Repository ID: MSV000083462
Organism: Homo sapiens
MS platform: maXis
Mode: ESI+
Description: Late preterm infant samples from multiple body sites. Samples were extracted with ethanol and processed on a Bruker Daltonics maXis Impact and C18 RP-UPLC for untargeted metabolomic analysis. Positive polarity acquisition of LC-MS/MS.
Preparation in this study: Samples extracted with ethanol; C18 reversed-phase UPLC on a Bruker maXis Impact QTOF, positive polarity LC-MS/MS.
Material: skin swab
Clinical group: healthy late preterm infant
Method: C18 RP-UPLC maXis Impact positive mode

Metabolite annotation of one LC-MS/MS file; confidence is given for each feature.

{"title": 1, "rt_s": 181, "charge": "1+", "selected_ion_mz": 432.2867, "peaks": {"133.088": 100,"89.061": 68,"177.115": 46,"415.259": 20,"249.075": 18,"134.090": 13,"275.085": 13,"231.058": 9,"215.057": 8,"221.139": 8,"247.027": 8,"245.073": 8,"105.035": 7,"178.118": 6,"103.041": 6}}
Ion formula C18H42NO10+; adduct and structure open. Likely class: Organooxygen compounds.
Annotated peaks: 89.061 C4H9O2+; 105.035 C7H5O+; 215.057 C9H11O6+; 221.139 C10H21O5+; 415.259 C18H39O10+ (loss of NH3)

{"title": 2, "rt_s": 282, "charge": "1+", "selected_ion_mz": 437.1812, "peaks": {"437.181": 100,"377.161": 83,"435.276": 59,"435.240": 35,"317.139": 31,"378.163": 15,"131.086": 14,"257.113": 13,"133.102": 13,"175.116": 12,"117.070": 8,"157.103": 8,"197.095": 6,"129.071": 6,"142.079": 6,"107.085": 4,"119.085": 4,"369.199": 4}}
C20H30NaO9+; most likely C20H30O9 as [M+Na]+. No structure assigned.
Annotated peaks: 107.085 C8H11+; 117.070 C9H9+; 129.071 C10H9+; 131.086 C10H11+; 133.102 C10H13+; 257.113 C14H18NaO3+; 437.181 precursor

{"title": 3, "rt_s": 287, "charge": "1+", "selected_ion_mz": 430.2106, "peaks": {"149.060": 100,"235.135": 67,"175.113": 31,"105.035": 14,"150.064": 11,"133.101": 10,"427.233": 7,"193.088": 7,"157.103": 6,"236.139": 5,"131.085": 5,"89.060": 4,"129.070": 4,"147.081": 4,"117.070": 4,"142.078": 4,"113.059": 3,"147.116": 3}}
C20H32NO9+; most likely C20H28O9 as [M+NH4]+. No structure assigned. Likely class: Benzene and substituted derivatives.
Annotated peaks: 89.060 C4H9O2+; 105.035 C7H5O+; 131.085 C10H11+; 133.101 C10H13+; 149.060 C9H9O2+; 157.103 C12H13+; 175.113 C12H15O+; 193.088 C11H13O3+; 235.135 C14H19O3+

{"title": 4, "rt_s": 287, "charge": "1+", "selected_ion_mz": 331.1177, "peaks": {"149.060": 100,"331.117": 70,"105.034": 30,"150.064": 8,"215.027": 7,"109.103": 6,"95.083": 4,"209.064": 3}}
C18H19O6+; most likely C18H18O6 as [M+H]+. No structure assigned. Likely class: Benzene and substituted derivatives.
Possible structures for C18H18O6 [M+H]+ (probability): O=C(OCCOOCCOC(=O)c1ccccc1)c1ccccc1 (in silico) (0.11); O=C(OCCOCCOC(=O)c1ccccc1O)c1ccccc1 (in silico) (0.04); not listed (0.85)
Annotated peaks: 105.034 C7H5O+; 109.103 C8H13+; 149.060 C9H9O2+; 331.117 precursor

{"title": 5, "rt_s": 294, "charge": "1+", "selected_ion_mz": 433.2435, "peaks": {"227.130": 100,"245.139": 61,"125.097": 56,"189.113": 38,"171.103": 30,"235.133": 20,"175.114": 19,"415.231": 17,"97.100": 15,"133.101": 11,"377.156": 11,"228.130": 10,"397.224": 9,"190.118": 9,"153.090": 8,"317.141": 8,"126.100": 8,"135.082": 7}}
Ion formula probably C21H37O9+.
Annotated peaks: 97.100 C7H13+; 125.097 C8H13O+; 133.101 C10H13+; 135.082 C9H11O+; 153.090 C9H13O2+; 171.103 C9H15O3+; 189.113 C9H17O4+; 227.130 C12H19O4+; 235.133 C14H19O3+; 245.139 C12H21O5+; 317.141 C18H21O5+; 397.224 C21H33O7+ (loss of 2 H2O); 415.231 C21H35O8+ (loss of H2O)

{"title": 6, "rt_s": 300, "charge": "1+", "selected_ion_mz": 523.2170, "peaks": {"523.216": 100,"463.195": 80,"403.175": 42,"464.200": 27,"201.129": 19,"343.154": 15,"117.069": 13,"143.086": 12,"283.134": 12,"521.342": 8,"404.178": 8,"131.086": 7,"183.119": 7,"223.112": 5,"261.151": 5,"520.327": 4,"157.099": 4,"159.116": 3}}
C24H36NaO11+; most likely C24H36O11 as [M+Na]+. No structure assigned.
Annotated peaks: 131.086 C10H11+; 143.086 C11H11+; 183.119 C14H15+; 201.129 C14H17O+; 261.151 C16H21O3+; 283.134 C18H19O3+; 343.154 C18H24NaO5+; 463.195 C22H32NaO9+ (loss of C2H4O2); 523.216 precursor

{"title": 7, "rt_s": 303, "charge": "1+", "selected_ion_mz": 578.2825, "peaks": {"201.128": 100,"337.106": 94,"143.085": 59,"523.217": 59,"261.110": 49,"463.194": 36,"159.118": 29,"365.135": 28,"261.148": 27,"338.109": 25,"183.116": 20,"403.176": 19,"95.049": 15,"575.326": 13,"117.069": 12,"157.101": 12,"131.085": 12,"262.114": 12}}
Ion formula C26H44NO13+; adduct and structure open.
Annotated peaks: 95.049 C6H7O+; 117.069 C9H9+; 131.085 C10H11+; 143.085 C11H11+; 157.101 C12H13+; 159.118 C12H15+; 183.116 C14H15+; 201.128 C14H17O+; 261.110 C15H17O4+; 261.148 C16H21O3+; 463.194 C24H31O9+

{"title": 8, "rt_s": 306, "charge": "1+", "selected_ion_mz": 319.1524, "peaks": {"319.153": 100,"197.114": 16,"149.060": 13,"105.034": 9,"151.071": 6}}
C16H24NaO5+; most likely C16H24O5 as [M+Na]+. No structure assigned. Likely class: Benzene and substituted derivatives.
Possible structures for C16H24O5 [M+Na]+ (probability): 2-[2-(2-propoxyethoxy)ethoxy]ethyl benzoate, CCCOCCOCCOCCOC(=O)c1ccccc1 (in silico) (0.13); 2-[2-(2-propan-2-yloxyethoxy)ethoxy]ethyl benzoate, CC(C)OCCOCCOCCOC(=O)c1ccccc1 (0.13); not listed (0.74)
Annotated peaks: 105.034 C7H5O+; 149.060 C9H9O2+; 197.114 C9H18NaO3+; 319.153 precursor
